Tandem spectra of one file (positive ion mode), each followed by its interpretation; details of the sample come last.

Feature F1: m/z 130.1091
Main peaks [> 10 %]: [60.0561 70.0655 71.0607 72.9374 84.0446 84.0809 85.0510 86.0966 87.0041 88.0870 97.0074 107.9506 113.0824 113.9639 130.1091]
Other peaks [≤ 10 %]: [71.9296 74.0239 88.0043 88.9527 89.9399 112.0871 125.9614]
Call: Likely formula C4H11N5 ([M+H]+, ion C4H12N5+). (p = 0.98). Observed at 15 s.
Fragment ions: 130.1091 C4H12N5+ precursor | 113.0824 C4H9N4+ (NH3 lost) | 88.0870 C3H10N3+ (CH2N2 lost) | 71.0607 C3H7N2+ (CH5N3 lost)

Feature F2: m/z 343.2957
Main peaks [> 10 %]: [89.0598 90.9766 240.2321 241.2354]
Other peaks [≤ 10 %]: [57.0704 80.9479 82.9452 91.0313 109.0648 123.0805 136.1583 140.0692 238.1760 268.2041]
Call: The ion is C19H39N2O3+. Class: Carboxylic acids and derivatives. (p = 0.99). Observed at 254 s.
Fragment ions: 240.2321 C15H30NO+ (C4H9NO2 lost) | 123.0805 C8H11O+ | 109.0648 C7H9O+ | 57.0704 C4H9+

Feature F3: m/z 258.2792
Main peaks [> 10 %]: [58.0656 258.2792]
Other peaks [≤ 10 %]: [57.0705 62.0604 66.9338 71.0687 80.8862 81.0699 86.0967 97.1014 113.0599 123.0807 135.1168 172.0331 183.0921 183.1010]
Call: The ion is C16H36NO+. (p = 0.96). Observed at 294 s.
Fragment ions: 258.2792 C16H36NO+ precursor | 97.1014 C7H13+ (C9H23NO lost) | 86.0967 C5H12N+ (C11H24O lost) | 81.0699 C6H9+ (C10H27NO lost) | 62.0604 C2H8NO+ (C14H28 lost) | 58.0656 C3H8N+ | 57.0705 C4H9+

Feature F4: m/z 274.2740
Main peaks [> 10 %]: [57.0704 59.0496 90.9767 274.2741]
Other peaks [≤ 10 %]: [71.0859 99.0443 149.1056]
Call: The ion is C16H36NO2+. (p = 0.99). Observed at 377 s.
Fragment ions: 274.2741 C16H36NO2+ precursor | 71.0859 C5H11+ | 59.0496 C3H7O+ | 57.0704 C4H9+

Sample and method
Sample metadata: blank or medium control
